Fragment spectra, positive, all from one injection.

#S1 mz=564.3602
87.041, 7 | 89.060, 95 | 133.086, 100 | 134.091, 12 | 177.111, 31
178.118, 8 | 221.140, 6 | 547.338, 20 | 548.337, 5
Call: [M+NH4]+ of dodecaethylene glycol (C24H50O13); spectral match. OCCOCCOCCOCCOCCOCCOCCOCCOCCOCCOCCOCCO A positional isomer or stereoisomer could give the same spectrum. (Organic oxygen compounds > Organooxygen compounds). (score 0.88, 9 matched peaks). RT = 230 s.
Fragment ions: 89.060 C4H9O2+ (piece *CCOCCO); 133.086 C6H13O3+ (piece *CCOCCOCCO); 177.111 C8H17O4+ (piece *CCOCCOCCOCCO)

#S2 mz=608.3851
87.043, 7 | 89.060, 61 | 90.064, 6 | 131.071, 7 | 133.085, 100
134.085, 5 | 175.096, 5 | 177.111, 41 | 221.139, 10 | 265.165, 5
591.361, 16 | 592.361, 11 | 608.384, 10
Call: Formula C26H54O14, ion [M+NH4]+. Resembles HO-PEG13-OH (C(COCCOCCOCCOCCOCCOCCOCCOCCOCCO)OCCOCCOCCO) but not peak for peak; possibly an isomer. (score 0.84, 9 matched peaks). RT = 235 s.
Fragment ions: 87.043 C4H7O2+; 89.060 C4H9O2+; 133.085 C6H13O3+; 177.111 C8H17O4+; 221.139 C10H21O5+; 265.165 C12H25O6+; 608.384 C26H58NO14+ precursor

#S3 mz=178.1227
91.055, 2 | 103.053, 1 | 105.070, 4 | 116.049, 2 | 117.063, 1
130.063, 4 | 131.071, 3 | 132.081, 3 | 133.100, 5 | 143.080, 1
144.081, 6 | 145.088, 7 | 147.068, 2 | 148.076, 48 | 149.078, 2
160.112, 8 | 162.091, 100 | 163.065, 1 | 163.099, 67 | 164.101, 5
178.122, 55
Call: Ion C11H16NO+, likely [M+H]+ of C11H15NO; structure open. RT = 266 s.
Fragment ions: 133.100 C10H13+; 144.081 C10H10N+; 148.076 C9H10NO+; 160.112 C11H14N+; 162.091 C10H12NO+; 163.099 C10H13NO+•; 178.122 C11H16NO+ precursor

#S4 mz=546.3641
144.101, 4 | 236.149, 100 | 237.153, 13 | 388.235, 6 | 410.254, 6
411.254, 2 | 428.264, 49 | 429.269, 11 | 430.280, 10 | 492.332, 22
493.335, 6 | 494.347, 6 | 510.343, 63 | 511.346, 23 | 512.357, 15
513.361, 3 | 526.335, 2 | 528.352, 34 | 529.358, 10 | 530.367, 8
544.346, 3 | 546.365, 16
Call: Ion C28H52NO9+, likely [M+H]+ of C28H51NO9; structure open. RT = 281 s.
Fragment ions: 144.101 C7H14NO2+; 236.149 C10H22NO5+; 388.235 C19H34NO7+; 428.264 C22H38NO7+; 430.280 C22H40NO7+; 492.332 C28H46NO6+; 510.343 C28H48NO7+; 528.352 C28H50NO8+; 546.365 C28H52NO9+ precursor

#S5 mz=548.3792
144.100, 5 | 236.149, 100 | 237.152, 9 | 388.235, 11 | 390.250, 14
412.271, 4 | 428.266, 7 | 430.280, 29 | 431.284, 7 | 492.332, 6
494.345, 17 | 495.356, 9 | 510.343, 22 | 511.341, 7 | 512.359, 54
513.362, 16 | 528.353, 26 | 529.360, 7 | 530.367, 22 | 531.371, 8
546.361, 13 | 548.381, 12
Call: Ion C28H54NO9+, likely [M+H]+ of C28H53NO9; structure open. RT = 284 s.
Fragment ions: 236.149 C10H22NO5+; 388.235 C19H34NO7+; 390.250 C19H36NO7+; 430.280 C22H40NO7+; 494.345 C28H48NO6+; 512.359 C28H50NO7+; 530.367 C28H52NO8+; 548.381 C28H54NO9+ precursor

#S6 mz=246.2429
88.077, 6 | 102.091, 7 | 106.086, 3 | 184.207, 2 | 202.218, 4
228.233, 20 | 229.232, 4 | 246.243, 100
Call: Composition C14H32NO2+; not identified further. Class: Fatty Acyls. RT = 303 s.
Fragment ions: 228.233 C14H30NO+; 246.243 C14H32NO2+ precursor

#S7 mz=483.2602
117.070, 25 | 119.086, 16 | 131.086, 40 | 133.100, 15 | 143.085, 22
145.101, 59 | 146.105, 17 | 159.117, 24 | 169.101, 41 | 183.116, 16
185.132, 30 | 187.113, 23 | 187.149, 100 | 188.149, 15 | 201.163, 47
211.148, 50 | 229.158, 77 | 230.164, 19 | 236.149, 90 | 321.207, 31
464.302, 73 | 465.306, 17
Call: Composition C25H39O9+; not identified further. RT = 312 s.
Fragment ions: 117.070 C9H9+; 119.086 C9H11+; 131.086 C10H11+; 133.100 C10H13+; 143.085 C11H11+; 145.101 C11H13+; 159.117 C12H15+; 169.101 C13H13+; 183.116 C14H15+; 185.132 C14H17+; 187.149 C14H19+; 201.163 C15H21+; 211.148 C16H19+; 229.158 C16H21O+; 321.207 C19H29O4+

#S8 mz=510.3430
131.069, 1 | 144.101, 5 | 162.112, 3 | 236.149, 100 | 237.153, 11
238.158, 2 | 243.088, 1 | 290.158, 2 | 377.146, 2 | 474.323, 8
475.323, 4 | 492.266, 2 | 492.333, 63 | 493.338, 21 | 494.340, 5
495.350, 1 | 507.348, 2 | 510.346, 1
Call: Ion C28H48NO7+, likely [M+H]+ of C28H47NO7; structure open. RT = 330 s.
Fragment ions: 144.101 C7H14NO2+; 236.149 C10H22NO5+; 474.323 C28H44NO5+; 492.333 C28H46NO6+; 510.346 C28H48NO7+ precursor

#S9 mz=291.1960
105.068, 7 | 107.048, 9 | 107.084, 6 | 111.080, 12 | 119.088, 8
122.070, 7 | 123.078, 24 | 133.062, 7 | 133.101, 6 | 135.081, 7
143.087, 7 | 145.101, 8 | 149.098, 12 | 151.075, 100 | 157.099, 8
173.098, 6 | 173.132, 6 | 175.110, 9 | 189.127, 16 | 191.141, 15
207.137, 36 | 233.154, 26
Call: Composition C18H27O3+; not identified further. RT = 332 s.
Fragment ions: 107.048 C7H7O+; 107.084 C8H11+; 111.080 C7H11O+; 133.101 C10H13+; 135.081 C9H11O+; 145.101 C11H13+; 151.075 C9H11O2+; 173.132 C13H17+; 189.127 C13H17O+; 207.137 C13H19O2+; 233.154 C15H21O2+

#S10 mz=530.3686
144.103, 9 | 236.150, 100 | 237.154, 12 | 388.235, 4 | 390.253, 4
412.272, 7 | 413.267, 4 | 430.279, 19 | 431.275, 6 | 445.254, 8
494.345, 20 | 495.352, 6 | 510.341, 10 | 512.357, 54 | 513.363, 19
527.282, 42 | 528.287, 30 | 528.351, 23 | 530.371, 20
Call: Ion C28H52NO8+, likely [M+H]+ of C28H51NO8; structure open. RT = 332 s.
Fragment ions: 236.150 C10H22NO5+; 413.267 C26H37O4+; 430.279 C22H40NO7+; 494.345 C28H48NO6+; 512.357 C28H50NO7+; 530.371 C28H52NO8+ precursor

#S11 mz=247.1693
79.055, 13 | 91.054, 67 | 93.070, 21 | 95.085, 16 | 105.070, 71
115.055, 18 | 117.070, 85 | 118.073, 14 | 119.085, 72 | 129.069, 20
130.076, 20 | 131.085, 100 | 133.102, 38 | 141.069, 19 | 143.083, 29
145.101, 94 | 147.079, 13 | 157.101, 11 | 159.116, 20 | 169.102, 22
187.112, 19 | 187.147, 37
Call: Composition C16H23O2+; not identified further. RT = 360 s.
Fragment ions: 79.055 C6H7+; 91.054 C7H7+; 93.070 C7H9+; 95.085 C7H11+; 105.070 C8H9+; 115.055 C9H7+; 117.070 C9H9+; 119.085 C9H11+; 129.069 C10H9+; 131.085 C10H11+; 133.102 C10H13+; 145.101 C11H13+; 147.079 C10H11O+; 157.101 C12H13+; 159.116 C12H15+; 187.112 C13H15O+; 187.147 C14H19+

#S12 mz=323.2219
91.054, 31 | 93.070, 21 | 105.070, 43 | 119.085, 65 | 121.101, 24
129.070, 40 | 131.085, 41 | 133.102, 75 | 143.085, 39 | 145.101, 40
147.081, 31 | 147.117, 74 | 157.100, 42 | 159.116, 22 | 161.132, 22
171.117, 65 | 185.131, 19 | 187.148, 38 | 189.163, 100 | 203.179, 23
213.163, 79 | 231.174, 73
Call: Composition C19H31O4+; not identified further. RT = 368 s.
Fragment ions: 91.054 C7H7+; 93.070 C7H9+; 105.070 C8H9+; 119.085 C9H11+; 121.101 C9H13+; 129.070 C10H9+; 131.085 C10H11+; 133.102 C10H13+; 143.085 C11H11+; 145.101 C11H13+; 147.081 C10H11O+; 147.117 C11H15+; 157.100 C12H13+; 159.116 C12H15+; 161.132 C12H17+; 171.117 C13H15+; 187.148 C14H19+; 189.163 C14H21+; 203.179 C15H23+; 213.163 C16H21+; 231.174 C16H23O+

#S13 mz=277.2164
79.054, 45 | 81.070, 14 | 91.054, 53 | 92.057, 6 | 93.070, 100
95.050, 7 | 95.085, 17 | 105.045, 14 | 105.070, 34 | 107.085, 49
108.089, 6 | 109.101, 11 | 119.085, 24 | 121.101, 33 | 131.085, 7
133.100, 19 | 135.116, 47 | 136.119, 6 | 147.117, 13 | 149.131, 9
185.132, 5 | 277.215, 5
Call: Composition C18H29O2+; not identified further. Class: Fatty Acyls. RT = 406 s.
Fragment ions: 79.054 C6H7+; 81.070 C6H9+; 91.054 C7H7+; 93.070 C7H9+; 95.050 C6H7O+; 95.085 C7H11+; 105.070 C8H9+; 107.085 C8H11+; 109.101 C8H13+; 119.085 C9H11+; 121.101 C9H13+; 131.085 C10H11+; 133.100 C10H13+; 135.116 C10H15+; 147.117 C11H15+; 149.131 C11H17+; 277.215 C18H29O2+ precursor

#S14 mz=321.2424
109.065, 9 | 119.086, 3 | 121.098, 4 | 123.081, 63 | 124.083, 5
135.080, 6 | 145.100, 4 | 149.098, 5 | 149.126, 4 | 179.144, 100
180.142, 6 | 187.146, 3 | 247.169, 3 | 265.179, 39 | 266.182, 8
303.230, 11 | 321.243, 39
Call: Composition C20H33O3+; not identified further. RT = 427 s.
Fragment ions: 109.065 C7H9O+; 123.081 C8H11O+; 135.080 C9H11O+; 145.100 C11H13+; 179.144 C12H19O+; 265.179 C16H25O3+; 303.230 C20H31O2+; 321.243 C20H33O3+ precursor

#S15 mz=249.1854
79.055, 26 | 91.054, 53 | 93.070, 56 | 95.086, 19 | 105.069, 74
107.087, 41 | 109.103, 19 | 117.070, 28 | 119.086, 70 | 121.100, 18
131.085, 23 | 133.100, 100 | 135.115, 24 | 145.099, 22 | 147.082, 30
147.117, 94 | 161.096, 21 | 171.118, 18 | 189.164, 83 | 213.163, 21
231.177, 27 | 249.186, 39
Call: Composition C16H25O2+; not identified further. RT = 437 s.
Fragment ions: 79.055 C6H7+; 91.054 C7H7+; 93.070 C7H9+; 95.086 C7H11+; 117.070 C9H9+; 119.086 C9H11+; 121.100 C9H13+; 131.085 C10H11+; 133.100 C10H13+; 147.117 C11H15+; 161.096 C11H13O+; 189.164 C14H21+; 213.163 C16H21+; 249.186 C16H25O2+ precursor

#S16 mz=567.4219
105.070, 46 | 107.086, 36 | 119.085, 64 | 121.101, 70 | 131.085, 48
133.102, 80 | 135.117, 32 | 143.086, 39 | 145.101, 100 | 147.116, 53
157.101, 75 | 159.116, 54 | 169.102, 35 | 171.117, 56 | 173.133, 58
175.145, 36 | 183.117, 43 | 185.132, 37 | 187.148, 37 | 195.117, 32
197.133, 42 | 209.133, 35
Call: Composition C40H55O2+; not identified further. Class: Prenol lipids. RT = 518 s.
Fragment ions: 105.070 C8H9+; 107.086 C8H11+; 119.085 C9H11+; 121.101 C9H13+; 131.085 C10H11+; 133.102 C10H13+; 135.117 C10H15+; 143.086 C11H11+; 145.101 C11H13+; 147.116 C11H15+; 157.101 C12H13+; 159.116 C12H15+; 169.102 C13H13+; 171.117 C13H15+; 183.117 C14H15+; 185.132 C14H17+; 187.148 C14H19+; 195.117 C15H15+; 197.133 C15H17+; 209.133 C16H17+

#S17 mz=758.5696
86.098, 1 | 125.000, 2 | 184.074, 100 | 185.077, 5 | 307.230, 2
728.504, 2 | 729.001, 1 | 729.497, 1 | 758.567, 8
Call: Fragments are those of a phosphatidylcholine. Mass fits PC 34:2, C42H80NO8P, as [M+H]+. RT = 585 s.
Fragment ions: 184.074 C5H15NO4P+; 758.567 C42H81NO8P+ precursor

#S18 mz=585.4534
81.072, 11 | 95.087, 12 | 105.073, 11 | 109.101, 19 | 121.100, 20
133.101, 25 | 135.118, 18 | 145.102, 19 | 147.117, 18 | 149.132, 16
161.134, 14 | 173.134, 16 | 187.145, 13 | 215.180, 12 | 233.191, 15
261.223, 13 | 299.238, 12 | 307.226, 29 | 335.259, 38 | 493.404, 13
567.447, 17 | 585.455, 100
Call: Best ion formula, uncertain: C37H61O5+. RT = 586 s.
Fragment ions: 109.101 C8H13+; 133.101 C10H13+; 145.102 C11H13+; 147.117 C11H15+; 149.132 C11H17+; 215.180 C16H23+; 233.191 C16H25O+; 299.238 C21H31O+; 307.226 C19H31O3+; 335.259 C21H35O3+; 493.404 C34H53O2+; 585.455 C37H61O5+ precursor

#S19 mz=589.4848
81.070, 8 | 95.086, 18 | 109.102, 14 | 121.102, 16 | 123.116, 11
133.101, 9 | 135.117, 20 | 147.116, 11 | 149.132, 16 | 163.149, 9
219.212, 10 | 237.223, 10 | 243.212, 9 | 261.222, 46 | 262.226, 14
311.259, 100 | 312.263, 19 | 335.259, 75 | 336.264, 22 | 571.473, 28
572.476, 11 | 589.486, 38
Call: Composition C37H65O5+; not identified further. Class: Glycerolipids. RT = 590 s.
Fragment ions: 81.070 C6H9+; 95.086 C7H11+; 109.102 C8H13+; 121.102 C9H13+; 123.116 C9H15+; 133.101 C10H13+; 135.117 C10H15+; 147.116 C11H15+; 149.132 C11H17+; 219.212 C16H27+; 261.222 C18H29O+; 311.259 C19H35O3+; 335.259 C21H35O3+; 571.473 C37H63O4+; 589.486 C37H65O5+ precursor

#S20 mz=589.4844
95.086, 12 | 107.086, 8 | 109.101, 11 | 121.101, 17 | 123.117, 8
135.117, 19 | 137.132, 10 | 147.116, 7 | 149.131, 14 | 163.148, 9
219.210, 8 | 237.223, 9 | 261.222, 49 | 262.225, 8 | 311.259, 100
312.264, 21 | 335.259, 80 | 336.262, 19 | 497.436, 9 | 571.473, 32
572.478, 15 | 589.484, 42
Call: Composition C37H65O5+; not identified further. Class: Glycerolipids. RT = 624 s.
Fragment ions: 95.086 C7H11+; 107.086 C8H11+; 109.101 C8H13+; 121.101 C9H13+; 123.117 C9H15+; 135.117 C10H15+; 137.132 C10H17+; 147.116 C11H15+; 149.131 C11H17+; 163.148 C12H19+; 219.210 C16H27+; 261.222 C18H29O+; 311.259 C19H35O3+; 335.259 C21H35O3+; 497.436 C34H57O2+; 571.473 C37H63O4+; 589.484 C37H65O5+ precursor

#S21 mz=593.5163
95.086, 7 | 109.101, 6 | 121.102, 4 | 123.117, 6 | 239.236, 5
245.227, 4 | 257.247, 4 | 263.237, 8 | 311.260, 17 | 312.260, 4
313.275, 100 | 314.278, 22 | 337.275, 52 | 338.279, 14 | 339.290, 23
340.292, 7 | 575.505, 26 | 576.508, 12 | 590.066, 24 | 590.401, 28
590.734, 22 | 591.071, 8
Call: Ion C37H69O5+, likely [M+H]+ of C37H68O5; structure open. Class: Glycerolipids. RT = 633 s.
Fragment ions: 95.086 C7H11+; 109.101 C8H13+; 121.102 C9H13+; 123.117 C9H15+; 239.236 C16H31O+; 245.227 C18H29+; 257.247 C16H33O2+; 263.237 C18H31O+; 313.275 C19H37O3+; 337.275 C21H37O3+; 339.290 C21H39O3+; 575.505 C37H67O4+

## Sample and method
Source given for the study: food metagenome
MS platform: maXis
Study design: A broad survey of food and beverage samples (plant, animal, fungal, complex foods and drinks) profiled by untargeted LC-MS/MS after a standard ethanol extraction. The design is a reference catalogue of many food types rather than a controlled intervention.
Method: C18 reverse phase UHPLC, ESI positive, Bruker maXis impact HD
Food category: food_source_NOS
Material: Algae_dried
Extract: ethanol-water (19:1)
Setting: solid material, frozen
Project: GFOP - Food - Beverage - Data set 1
Tags: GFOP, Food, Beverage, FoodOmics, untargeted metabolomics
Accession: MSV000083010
